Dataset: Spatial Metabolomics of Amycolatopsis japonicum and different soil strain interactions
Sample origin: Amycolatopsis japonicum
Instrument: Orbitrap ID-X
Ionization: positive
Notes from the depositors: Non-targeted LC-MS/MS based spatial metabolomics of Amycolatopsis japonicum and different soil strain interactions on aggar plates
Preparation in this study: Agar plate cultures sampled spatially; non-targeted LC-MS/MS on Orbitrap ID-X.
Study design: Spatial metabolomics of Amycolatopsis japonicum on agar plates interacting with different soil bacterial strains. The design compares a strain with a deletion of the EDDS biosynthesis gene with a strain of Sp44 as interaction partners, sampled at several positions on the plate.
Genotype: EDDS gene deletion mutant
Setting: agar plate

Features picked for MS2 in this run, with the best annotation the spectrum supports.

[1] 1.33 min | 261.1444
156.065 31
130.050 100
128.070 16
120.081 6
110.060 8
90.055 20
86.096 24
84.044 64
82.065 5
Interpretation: Likely formula C11H20N2O5 ([M+H]+, ion C11H21N2O5+).
Fragment ions: 82.065: C5H8N+ loss of C6H13NO5; 84.044: C4H6NO+ loss of C7H15NO4; 86.096: C5H12N+ loss of C6H9NO5; 90.055: C3H8NO2+ loss of C8H13NO3; 110.060: C6H8NO+ loss of C5H13NO4; 120.081: C8H10N+ loss of C3H11NO5; 128.070: C6H10NO2+ loss of C5H11NO3; 130.050: C5H8NO3+ loss of C6H13NO2; 156.065: C7H10NO3+ loss of C4H11NO2

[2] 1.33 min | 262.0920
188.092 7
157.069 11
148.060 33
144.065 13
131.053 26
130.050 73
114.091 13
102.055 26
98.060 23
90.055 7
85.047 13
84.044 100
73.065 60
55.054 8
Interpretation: The ion is C10H16NO7+.
Fragment ions: 55.054: C4H7+; 73.065: C4H9O+ loss of C6H7NO6; 84.044: C4H6NO+ loss of C6H10O6; 90.055: C3H8NO2+ loss of C7H8O5; 98.060: C5H8NO+ loss of C5H8O6; 102.055: C4H8NO2+ loss of C6H8O5; 114.091: C6H12NO+ loss of C4H4O6; 130.050: C5H8NO3+ loss of C5H8O4; 144.065: C6H10NO3+ loss of C4H6O4; 148.060: C5H10NO4+ loss of C5H6O3; 188.092: C8H14NO4+ loss of C2H2O3

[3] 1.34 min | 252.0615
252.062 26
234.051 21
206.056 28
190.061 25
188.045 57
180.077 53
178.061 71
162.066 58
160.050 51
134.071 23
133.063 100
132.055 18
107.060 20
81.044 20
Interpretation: Likely formula C10H9N3O5 ([M+H]+, ion C10H10N3O5+).
Fragment ions: 81.044: C4H5N2+ loss of C6H5NO5; 107.060: C6H7N2+ loss of C4H3NO5; 132.055: C7H6N3+ loss of C3H4O5; 133.063: C7H7N3+•; 134.071: C7H8N3+ loss of C3H2O5; 160.050: C8H6N3O+ loss of C2H4O4; 162.066: C8H8N3O+ loss of C2H2O4; 178.061: C8H8N3O2+ loss of C2H2O3; 180.077: C8H10N3O2+ loss of C2O3; 188.045: C9H6N3O2+ loss of CH2O2 + H2O; 190.061: C9H8N3O2+ loss of CH2O3; 206.056: C9H8N3O3+ loss of CH2O2; 234.051: C10H8N3O4+ loss of H2O; 252.062: C10H10N3O5+ precursor

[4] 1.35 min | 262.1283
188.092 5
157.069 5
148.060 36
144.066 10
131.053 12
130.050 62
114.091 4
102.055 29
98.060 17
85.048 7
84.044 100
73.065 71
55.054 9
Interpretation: Likely formula C11H19NO6 ([M+H]+, ion C11H20NO6+). Likely class: Carboxylic acids and derivatives.
Fragment ions: 55.054: C4H7+; 73.065: C4H9O+ loss of C7H11NO5; 84.044: C4H6NO+ loss of C7H14O5; 98.060: C5H8NO+ loss of C6H12O5; 102.055: C4H8NO2+ loss of C7H12O4; 114.091: C6H12NO+ loss of C5H8O5; 130.050: C5H8NO3+ loss of C6H12O3; 144.066: C6H10NO3+ loss of C5H10O3; 148.060: C5H10NO4+ loss of C6H10O2; 188.092: C8H14NO4+ loss of C3H6O2

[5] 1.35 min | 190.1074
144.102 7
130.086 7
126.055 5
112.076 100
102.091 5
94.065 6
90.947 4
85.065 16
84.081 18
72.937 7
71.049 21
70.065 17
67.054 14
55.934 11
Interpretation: The ion is C8H16NO4+.
Fragment ions: 67.054: C5H7+ loss of C3H9NO4; 70.065: C4H8N+ loss of C4H8O4; 71.049: C4H7O+ loss of C4H9NO3; 84.081: C5H10N+ loss of C3H6O4; 85.065: C5H9O+ loss of C3H7NO3; 94.065: C6H8N+ loss of C2H8O4; 102.091: C5H12NO+ loss of C3H4O3; 112.076: C6H10NO+ loss of C2H6O3; 126.055: C6H8NO2+ loss of C2H8O2; 130.086: C6H12NO2+ loss of C2H4O2; 144.102: C7H14NO2+ loss of CH2O2

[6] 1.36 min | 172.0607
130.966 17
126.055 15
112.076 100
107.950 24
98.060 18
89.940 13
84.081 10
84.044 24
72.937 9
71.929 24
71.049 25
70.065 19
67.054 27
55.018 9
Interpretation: The ion is C7H10NO4+.
Fragment ions: 55.018: C3H3O+ loss of C4H7NO3; 67.054: C5H7+ loss of C2H3NO4; 70.065: C4H8N+ loss of C3H2O4; 71.049: C4H7O+ loss of C3H3NO3; 84.044: C4H6NO+ loss of C3H4O3; 84.081: C5H10N+ loss of C2O4; 98.060: C5H8NO+ loss of C2H2O3; 126.055: C6H8NO2+ loss of CH2O2

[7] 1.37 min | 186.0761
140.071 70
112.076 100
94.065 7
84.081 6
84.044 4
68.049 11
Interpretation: The ion is C8H12NO4+.
Fragment ions: 68.049: C4H6N+ loss of C4H6O4; 84.044: C4H6NO+ loss of C4H6O3; 84.081: C5H10N+ loss of C3H2O4; 94.065: C6H8N+ loss of C2H4O4; 112.076: C6H10NO+ loss of C2H2O3; 140.071: C7H10NO2+ loss of CH2O2

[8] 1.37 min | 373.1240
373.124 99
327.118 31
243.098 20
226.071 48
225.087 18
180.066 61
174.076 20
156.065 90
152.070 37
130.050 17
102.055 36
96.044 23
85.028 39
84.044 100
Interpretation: Likely formula C15H20N2O9 ([M+H]+, ion C15H21N2O9+).
Fragment ions: 84.044: C4H6NO+; 85.028: C4H5O2+; 96.044: C5H6NO+; 102.055: C4H8NO2+; 130.050: C5H8NO3+; 152.070: C8H10NO2+; 156.065: C7H10NO3+; 174.076: C7H12NO4+ loss of C8H9NO5; 180.066: C9H10NO3+ loss of C6H11NO6; 225.087: C10H13N2O4+ loss of C5H8O5; 226.071: C10H12NO5+ loss of C5H9NO4; 243.098: C10H15N2O5+ loss of C5H6O4; 327.118: C14H19N2O7+ loss of CH2O2; 373.124: C15H21N2O9+ precursor

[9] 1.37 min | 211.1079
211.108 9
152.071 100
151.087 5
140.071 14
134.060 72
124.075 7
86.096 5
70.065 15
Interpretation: The ion is C10H15N2O3+.
Fragment ions: 70.065: C4H8N+ loss of C6H7NO3; 86.096: C5H12N+ loss of C5H3NO3; 124.075: C7H10NO+ loss of C3H5NO2; 134.060: C8H8NO+ loss of C2H7NO2; 140.071: C7H10NO2+ loss of C3H5NO; 151.087: C8H11N2O+ loss of C2H4O2; 152.071: C8H10NO2+ loss of C2H5NO; 211.108: C10H15N2O3+ precursor

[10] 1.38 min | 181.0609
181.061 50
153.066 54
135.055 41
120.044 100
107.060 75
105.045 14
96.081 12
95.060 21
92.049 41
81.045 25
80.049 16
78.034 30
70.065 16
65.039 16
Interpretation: The ion is C8H9N2O3+. May be an in-source fragment.
Fragment ions: 65.039: C5H5+ loss of C3H4N2O3; 78.034: C5H4N+ loss of C3H5NO3; 80.049: C5H6N+ loss of C3H3NO3; 81.045: C4H5N2+ loss of C4H4O3; 92.049: C6H6N+ loss of C2H3NO3; 95.060: C5H7N2+ loss of C3H2O3; 105.045: C6H5N2+ loss of C2H4O3; 107.060: C6H7N2+ loss of C2H2O3; 120.044: C7H6NO+ loss of CH3NO2; 135.055: C7H7N2O+ loss of CH2O2; 153.066: C7H9N2O2+ loss of CO; 181.061: C8H9N2O3+ precursor

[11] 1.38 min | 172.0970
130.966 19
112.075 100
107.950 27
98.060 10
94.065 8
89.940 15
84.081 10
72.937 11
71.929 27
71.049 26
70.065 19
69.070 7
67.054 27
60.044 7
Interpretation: The ion is C8H14NO3+.
Fragment ions: 60.044: C2H6NO+ loss of C6H8O2; 67.054: C5H7+ loss of C3H7NO3; 69.070: C5H9+ loss of C3H5NO3; 70.065: C4H8N+ loss of C4H6O3; 71.049: C4H7O+ loss of C4H7NO2; 84.081: C5H10N+ loss of C3H4O3; 94.065: C6H8N+ loss of C2H6O3; 98.060: C5H8NO+ loss of C3H6O2; 112.075: C6H10NO+ loss of C2H4O2

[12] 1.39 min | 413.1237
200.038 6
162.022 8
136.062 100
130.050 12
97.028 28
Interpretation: Likely formula C15H20N6O6S ([M+H]+, ion C15H21N6O6S+). Likely class: 5'-deoxyribonucleosides.
Possible structures for C15H20N6O6S [M+H]+ (probability): CC(=O)NC(CSCC1OC(n2cnc3c(N)ncnc32)C(O)C1O)C(=O)O (in silico) 0.22; other 0.78
Fragment ions: 97.028: C5H5O2+; 130.050: C5H8NO3+; 136.062: C5H6N5+; 162.022: C5H8NO3S+; 200.038: C8H10NO3S+

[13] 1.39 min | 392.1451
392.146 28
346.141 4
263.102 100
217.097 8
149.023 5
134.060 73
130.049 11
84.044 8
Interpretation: Best formula C18H21N3O7 as [M+H]+; not identified further.
Fragment ions: 84.044: C4H6NO+; 130.049: C5H8NO3+; 134.060: C8H8NO+; 149.023: C8H5O3+; 217.097: C12H13N2O2+ loss of C6H9NO5; 263.102: C13H15N2O4+ loss of C5H7NO3; 392.146: C18H22N3O7+ precursor

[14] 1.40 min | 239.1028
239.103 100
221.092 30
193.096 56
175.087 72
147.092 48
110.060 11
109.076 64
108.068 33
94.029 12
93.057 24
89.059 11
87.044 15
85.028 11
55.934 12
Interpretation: Likely formula C11H14N2O4 ([M+H]+, ion C11H15N2O4+). Likely class: Carboxylic acids and derivatives.
Fragment ions: 85.028: C4H5O2+ loss of C7H10N2O2; 87.044: C4H7O2+ loss of C7H8N2O2; 89.059: C4H9O2+ loss of C7H6N2O2; 93.057: C6H7N+•; 94.029: C5H4NO+ loss of C6H11NO3; 108.068: C6H8N2+•; 109.076: C6H9N2+ loss of C5H6O4; 110.060: C6H8NO+ loss of C5H7NO3; 147.092: C9H11N2+ loss of C2H4O4; 175.087: C10H11N2O+ loss of CH2O2 + H2O; 193.096: C10H13N2O2+ loss of CH2O2; 221.092: C11H13N2O3+ loss of H2O; 239.103: C11H15N2O4+ precursor

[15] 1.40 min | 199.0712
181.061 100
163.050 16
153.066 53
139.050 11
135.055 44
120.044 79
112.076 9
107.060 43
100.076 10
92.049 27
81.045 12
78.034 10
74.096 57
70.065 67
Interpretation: Tentative composition C8H11N2O4+.
Fragment ions: 70.065: C4H8N+ loss of C4H3NO4; 78.034: C5H4N+ loss of C3H7NO4; 81.045: C4H5N2+ loss of C4H6O4; 92.049: C6H6N+ loss of C2H5NO4; 100.076: C5H10NO+ loss of C3HNO3; 107.060: C6H7N2+ loss of C2H4O4; 112.076: C6H10NO+ loss of C2HNO3; 120.044: C7H6NO+ loss of CH5NO3; 135.055: C7H7N2O+ loss of CH2O2 + H2O; 139.050: C6H7N2O2+ loss of C2H4O2; 153.066: C7H9N2O2+ loss of CH2O2; 163.050: C8H7N2O2+ loss of 2 H2O; 181.061: C8H9N2O3+ loss of H2O

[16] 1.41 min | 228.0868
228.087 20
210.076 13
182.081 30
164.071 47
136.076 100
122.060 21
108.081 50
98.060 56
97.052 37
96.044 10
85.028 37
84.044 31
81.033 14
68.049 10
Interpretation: The ion is C10H14NO5+. Likely class: Carboxylic acids and derivatives.
Fragment ions: 68.049: C4H6N+ loss of C6H8O5; 81.033: C5H5O+ loss of C5H9NO4; 84.044: C4H6NO+ loss of C6H8O4; 85.028: C4H5O2+ loss of C6H9NO3; 96.044: C5H6NO+ loss of C5H8O4; 98.060: C5H8NO+ loss of C5H6O4; 108.081: C7H10N+ loss of C3H4O5; 122.060: C7H8NO+ loss of C3H6O4; 136.076: C8H10NO+ loss of C2H4O4; 164.071: C9H10NO2+ loss of CH2O2 + H2O; 182.081: C9H12NO3+ loss of CH2O2; 210.076: C10H12NO4+ loss of H2O; 228.087: C10H14NO5+ precursor

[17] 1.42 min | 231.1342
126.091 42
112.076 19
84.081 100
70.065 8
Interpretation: Likely formula C10H18N2O4 ([M+H]+, ion C10H19N2O4+). Likely class: Carboxylic acids and derivatives.
Possible structures for C10H18N2O4 [M+H]+ (probability): N,N'-Diacetyl-lysine, CC(=O)NCCCCC(NC(C)=O)C(=O)O 0.43; other 0.57
Fragment ions: 70.065: C4H8N+ loss of C6H11NO4; 84.081: C5H10N+ loss of C5H9NO4; 112.076: C6H10NO+ loss of C4H9NO3; 126.091: C7H12NO+ loss of C3H7NO3

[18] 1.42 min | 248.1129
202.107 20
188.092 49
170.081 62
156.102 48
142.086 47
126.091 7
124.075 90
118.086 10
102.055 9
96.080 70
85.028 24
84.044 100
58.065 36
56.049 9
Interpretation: Likely formula C10H17NO6 ([M+H]+, ion C10H18NO6+). Likely class: Carboxylic acids and derivatives.
Possible structures for C10H17NO6 [M+H]+ (probability): CCC(NC(CCC(=O)O)C(=O)O)C(=O)OC (in silico) 0.19; other 0.81
Fragment ions: 56.049: C3H6N+ loss of C7H12O6; 58.065: C3H8N+ loss of C7H10O6; 84.044: C4H6NO+ loss of C6H12O5; 85.028: C4H5O2+ loss of C6H13NO4; 96.080: C6H10N+ loss of C4H8O6; 102.055: C4H8NO2+ loss of C6H10O4; 118.086: C5H12NO2+ loss of C5H6O4; 124.075: C7H10NO+ loss of C3H8O5; 126.091: C7H12NO+ loss of C3H6O5; 142.086: C7H12NO2+ loss of C3H6O4; 156.102: C8H14NO2+ loss of C2H4O4; 170.081: C8H12NO3+ loss of C2H6O3; 188.092: C8H14NO4+ loss of C2H4O2; 202.107: C9H16NO4+ loss of CH2O2

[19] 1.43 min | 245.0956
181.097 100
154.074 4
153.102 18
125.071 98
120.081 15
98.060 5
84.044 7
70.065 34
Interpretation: Likely formula C10H16N2O3S ([M+H]+, ion C10H17N2O3S+).
Possible structures for C10H16N2O3S [M+H]+ (probability): Cyclo(L-Pro-OMet), C[S+]([O-])CCC1NC(=O)C2CCCN2C1=O 0.49; other 0.51
Fragment ions: 70.065: C4H8N+ loss of C6H9NO3S; 84.044: C4H6NO+ loss of C6H11NO2S; 98.060: C5H8NO+ loss of C5H9NO2S; 120.081: C8H10N+ loss of C2H7NO3S; 125.071: C6H9N2O+ loss of C4H8O2S; 153.102: C8H13N2O+ loss of C2H4O2S; 181.097: C9H13N2O2+ loss of CH4OS

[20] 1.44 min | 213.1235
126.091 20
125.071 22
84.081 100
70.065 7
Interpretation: Likely formula C10H16N2O3 ([M+H]+, ion C10H17N2O3+). Likely class: Carboxylic acids and derivatives.
Fragment ions: 70.065: C4H8N+ loss of C6H9NO3; 84.081: C5H10N+ loss of C5H7NO3; 125.071: C6H9N2O+ loss of C4H8O2; 126.091: C7H12NO+ loss of C3H5NO2

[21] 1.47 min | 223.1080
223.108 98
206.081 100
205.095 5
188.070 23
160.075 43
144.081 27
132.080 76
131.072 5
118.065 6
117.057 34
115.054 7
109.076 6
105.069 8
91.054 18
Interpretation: The ion is C11H15N2O3+. Likely class: Indoles and derivatives.
Fragment ions: 91.054: C7H7+ loss of C4H8N2O3; 105.069: C8H9+ loss of C3H6N2O3; 109.076: C6H9N2+ loss of C5H6O3; 115.054: C9H7+ loss of C2H8N2O3; 117.057: C8H7N+•; 118.065: C8H8N+ loss of C3H7NO3; 132.080: C9H10N+ loss of C2H5NO3; 144.081: C10H10N+ loss of CH5NO3; 160.075: C10H10NO+ loss of CH5NO2; 188.070: C11H10NO2+ loss of H2O + NH3; 206.081: C11H12NO3+ loss of NH3; 223.108: C11H15N2O3+ precursor

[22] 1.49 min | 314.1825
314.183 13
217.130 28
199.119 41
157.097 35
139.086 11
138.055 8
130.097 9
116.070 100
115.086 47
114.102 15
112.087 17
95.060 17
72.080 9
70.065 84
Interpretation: Likely formula C13H23N5O4 ([M+H]+, ion C13H24N5O4+).
Possible structures for C13H23N5O4 [M+H]+ (probability): CC(=O)NC(CCCNC(=N)N)C(=O)N1CCCC1C(=O)O (in silico) 0.21; other 0.79
Fragment ions: 70.065: C4H8N+; 72.080: C4H10N+; 95.060: C5H7N2+; 112.087: C5H10N3+; 114.102: C5H12N3+; 115.086: C5H11N2O+ loss of C8H13N3O3; 116.070: C5H10NO2+ loss of C8H14N4O2; 130.097: C5H12N3O+ loss of C8H12N2O3; 138.055: C7H8NO2+ loss of C6H16N4O2; 139.086: C7H11N2O+ loss of C6H13N3O3; 157.097: C7H13N2O2+ loss of C6H11N3O2; 199.119: C8H15N4O2+ loss of C5H9NO2; 217.130: C8H17N4O3+ loss of C5H7NO; 314.183: C13H24N5O4+ precursor

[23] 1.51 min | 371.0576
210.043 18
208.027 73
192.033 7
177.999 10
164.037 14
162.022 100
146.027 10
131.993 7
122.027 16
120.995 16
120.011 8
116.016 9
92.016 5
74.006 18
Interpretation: Level 3: related to the [M+H]+ ion of N,N'-Diacetyl-L-cystine, CC(=O)NC(CSSCC(NC(C)=O)C(=O)O)C(=O)O, with +CH2O2 (+46.0055 Da). Ion C11H19N2O8S2+, neutral C11H18N2O8S2. The formula is firmer than the structure.
Fragment ions: 74.006: C2H4NS+; 92.016: C2H6NOS+; 116.016: C4H6NOS+; 120.011: C3H6NO2S+; 120.995: C3H5O3S+; 122.027: C3H8NO2S+; 146.027: C5H8NO2S+; 162.022: C5H8NO3S+; 164.037: C5H10NO3S+; 177.999: C5H8NO2S2+ loss of C6H11NO6; 192.033: C6H10NO4S+ loss of C5H9NO4S; 208.027: C6H10NO5S+ loss of C5H9NO3S; 210.043: C6H12NO5S+ loss of C5H7NO3S

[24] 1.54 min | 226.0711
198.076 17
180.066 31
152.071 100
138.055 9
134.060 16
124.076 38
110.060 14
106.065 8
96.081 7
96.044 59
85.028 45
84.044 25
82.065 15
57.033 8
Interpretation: The ion is C10H12NO5+. Likely class: Carboxylic acids and derivatives.
Fragment ions: 57.033: C3H5O+ loss of C7H7NO4; 82.065: C5H8N+ loss of C5H4O5; 84.044: C4H6NO+ loss of C6H6O4; 85.028: C4H5O2+ loss of C6H7NO3; 96.044: C5H6NO+ loss of C5H6O4; 96.081: C6H10N+ loss of C4H2O5; 106.065: C7H8N+ loss of C3H4O5; 110.060: C6H8NO+ loss of C4H4O4; 124.076: C7H10NO+ loss of C3H2O4; 134.060: C8H8NO+ loss of C2H4O4; 138.055: C7H8NO2+ loss of C3H4O3; 152.071: C8H10NO2+ loss of C2H2O3; 180.066: C9H10NO3+ loss of CH2O2; 198.076: C9H12NO4+ loss of CO

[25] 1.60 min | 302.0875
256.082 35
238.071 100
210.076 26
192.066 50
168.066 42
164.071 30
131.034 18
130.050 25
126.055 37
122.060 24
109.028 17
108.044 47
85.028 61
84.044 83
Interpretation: Likely formula C12H15NO8 ([M+H]+, ion C12H16NO8+). Likely class: Carboxylic acids and derivatives.
Fragment ions: 84.044: C4H6NO+; 85.028: C4H5O2+; 108.044: C6H6NO+ loss of C6H10O7; 109.028: C6H5O2+ loss of C6H11NO6; 122.060: C7H8NO+ loss of C5H8O7; 126.055: C6H8NO2+ loss of C6H8O6; 130.050: C5H8NO3+ loss of C7H8O5; 131.034: C5H7O4+ loss of C7H9NO4; 164.071: C9H10NO2+ loss of C3H6O6; 168.066: C8H10NO3+ loss of C4H6O5; 192.066: C10H10NO3+ loss of C2H6O5; 210.076: C10H12NO4+ loss of C2H4O4; 238.071: C11H12NO5+ loss of CH2O2 + H2O; 256.082: C11H14NO6+ loss of CH2O2

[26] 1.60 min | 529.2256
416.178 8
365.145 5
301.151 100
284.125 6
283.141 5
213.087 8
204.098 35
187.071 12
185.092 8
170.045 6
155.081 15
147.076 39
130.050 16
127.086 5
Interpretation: Likely formula C21H32N6O10 ([M+H]+, ion C21H33N6O10+). Likely class: Polypeptides.
Possible structures for C21H32N6O10 [M+H]+ (probability): CC(=O)NC(C)C(=O)NC(CC(=O)O)C(=O)N1CCCC1C(=O)NCC(=O)NC(CCC(N)=O)C(=O)O (in silico) 0.22; other 0.78
Fragment ions: 127.086: C6H11N2O+; 130.050: C5H8NO3+; 147.076: C5H11N2O3+; 155.081: C7H11N2O2+; 170.045: C7H8NO4+; 185.092: C8H13N2O3+; 187.071: C7H11N2O4+; 204.098: C7H14N3O4+; 213.087: C9H13N2O4+; 301.151: C12H21N4O5+; 365.145: C16H21N4O6+ loss of C5H12N2O4

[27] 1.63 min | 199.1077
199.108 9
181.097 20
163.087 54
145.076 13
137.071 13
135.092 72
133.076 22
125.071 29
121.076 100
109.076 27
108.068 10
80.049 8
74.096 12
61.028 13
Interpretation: Likely formula C9H14N2O3 ([M+H]+, ion C9H15N2O3+). Likely class: Diazines.
Possible structures for C9H14N2O3 [M+H]+ (probability): 4-(6-methylpyrazin-2-yl)butane-1,2,3-triol, Cc1cncc(CC(O)C(O)CO)n1 0.16; 2-Methyl-3-(2',3',4'-trihydroxybutyl)pyrazine, Cc1nccnc1CC(O)C(O)CO 0.13; other 0.71
Fragment ions: 61.028: C2H5O2+ loss of C7H10N2O; 74.096: C4H12N+ loss of C5H3NO3; 80.049: C5H6N+ loss of C4H9NO3; 109.076: C6H9N2+ loss of C3H6O3; 121.076: C7H9N2+ loss of C2H6O3; 125.071: C6H9N2O+ loss of C3H6O2; 133.076: C8H9N2+ loss of CH6O3; 135.092: C8H11N2+ loss of CH2O2 + H2O; 137.071: C7H9N2O+ loss of C2H6O2; 145.076: C9H9N2+ loss of 3 H2O; 163.087: C9H11N2O+ loss of 2 H2O; 181.097: C9H13N2O2+ loss of H2O; 199.108: C9H15N2O3+ precursor

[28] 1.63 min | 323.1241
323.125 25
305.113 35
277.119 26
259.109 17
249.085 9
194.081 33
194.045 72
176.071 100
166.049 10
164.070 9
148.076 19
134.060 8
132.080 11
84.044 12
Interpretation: The ion is C15H19N2O6+. Likely class: Carboxylic acids and derivatives.
Fragment ions: 84.044: C4H6NO+; 132.080: C9H10N+ loss of C6H9NO6; 134.060: C8H8NO+ loss of C7H11NO5; 148.076: C9H10NO+ loss of C6H9NO5; 164.070: C9H10NO2+ loss of C6H9NO4; 166.049: C8H8NO3+ loss of C7H11NO3; 176.071: C10H10NO2+ loss of C5H9NO4; 194.045: C9H8NO4+ loss of C6H11NO2; 194.081: C10H12NO3+ loss of C5H7NO3; 277.119: C14H17N2O4+ loss of CH2O2; 305.113: C15H17N2O5+ loss of H2O; 323.125: C15H19N2O6+ precursor

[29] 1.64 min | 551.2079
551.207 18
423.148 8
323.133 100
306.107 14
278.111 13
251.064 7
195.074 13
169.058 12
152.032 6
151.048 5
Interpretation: Likely formula C21H32N6O10 ([M+Na]+, ion C21H32N6NaO10+). Likely class: Polypeptides. This ion alone may not settle the call.
Fragment ions: 151.048: C5H8N2NaO2+; 152.032: C5H7NNaO3+; 169.058: C5H10N2NaO3+; 195.074: C7H12N2NaO3+; 251.064: C9H12N2NaO5+; 278.111: C11H17N3NaO4+; 423.148: C16H24N4NaO8+ loss of C5H8N2O2; 551.207: C21H32N6NaO10+ precursor

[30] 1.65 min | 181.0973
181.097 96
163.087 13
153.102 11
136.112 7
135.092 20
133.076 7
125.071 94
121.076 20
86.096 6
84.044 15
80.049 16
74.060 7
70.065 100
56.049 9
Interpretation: The ion is C9H13N2O2+.
Fragment ions: 56.049: C3H6N+ loss of C6H7NO2; 70.065: C4H8N+ loss of C5H5NO2; 74.060: C3H8NO+ loss of C6H5NO; 80.049: C5H6N+ loss of C4H7NO2; 84.044: C4H6NO+ loss of C5H7NO; 121.076: C7H9N2+ loss of C2H4O2; 125.071: C6H9N2O+ loss of C3H4O; 133.076: C8H9N2+ loss of CH4O2; 135.092: C8H11N2+ loss of CH2O2; 153.102: C8H13N2O+ loss of CO; 163.087: C9H11N2O+ loss of H2O; 181.097: C9H13N2O2+ precursor

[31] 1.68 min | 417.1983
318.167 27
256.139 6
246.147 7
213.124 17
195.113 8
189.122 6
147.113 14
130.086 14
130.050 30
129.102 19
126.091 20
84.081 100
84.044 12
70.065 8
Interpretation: Likely formula C17H28N4O8 ([M+H]+, ion C17H29N4O8+). Likely class: Carboxylic acids and derivatives.
Fragment ions: 70.065: C4H8N+; 84.044: C4H6NO+; 84.081: C5H10N+; 126.091: C7H12NO+; 129.102: C6H13N2O+; 130.050: C5H8NO3+; 130.086: C6H12NO2+; 147.113: C6H15N2O2+; 189.122: C8H17N2O3+; 195.113: C10H15N2O2+; 213.124: C10H17N2O3+; 256.139: C9H22NO7+ loss of C8H7N3O

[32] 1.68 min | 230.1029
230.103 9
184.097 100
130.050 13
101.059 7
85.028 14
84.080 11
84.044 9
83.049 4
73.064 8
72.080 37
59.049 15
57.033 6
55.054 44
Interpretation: The ion is C10H16NO5+. Likely class: Carboxylic acids and derivatives.
Fragment ions: 55.054: C4H7+ loss of C6H9NO5; 57.033: C3H5O+ loss of C7H11NO4; 59.049: C3H7O+ loss of C7H9NO4; 72.080: C4H10N+ loss of C6H6O5; 73.064: C4H9O+ loss of C6H7NO4; 83.049: C5H7O+ loss of C5H9NO4; 84.044: C4H6NO+ loss of C6H10O4; 84.080: C5H10N+ loss of C5H6O5; 85.028: C4H5O2+ loss of C6H11NO3; 101.059: C5H9O2+ loss of C5H7NO3; 130.050: C5H8NO3+ loss of C5H8O2; 184.097: C9H14NO3+ loss of CH2O2; 230.103: C10H16NO5+ precursor

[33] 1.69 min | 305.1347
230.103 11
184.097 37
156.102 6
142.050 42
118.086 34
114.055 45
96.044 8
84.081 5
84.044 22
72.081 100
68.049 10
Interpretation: Likely formula C12H20N2O7 ([M+H]+, ion C12H21N2O7+). Likely class: Carboxylic acids and derivatives.
Possible structures for C12H20N2O7 [M+H]+ (probability): CC(C)C(NC(=O)CCC(NCC(=O)O)C(=O)O)C(=O)O (in silico) 0.09; CC(C)C(NC(=O)CNC(CCC(=O)O)C(=O)O)C(=O)O 0.04; other 0.87
Fragment ions: 68.049: C4H6N+; 72.081: C4H10N+; 84.044: C4H6NO+; 84.081: C5H10N+; 96.044: C5H6NO+; 114.055: C5H8NO2+ loss of C7H13NO5; 118.086: C5H12NO2+ loss of C7H9NO5; 142.050: C6H8NO3+ loss of C6H13NO4; 156.102: C8H14NO2+ loss of C4H7NO5; 184.097: C9H14NO3+ loss of C3H7NO4; 230.103: C10H16NO5+ loss of C2H5NO2
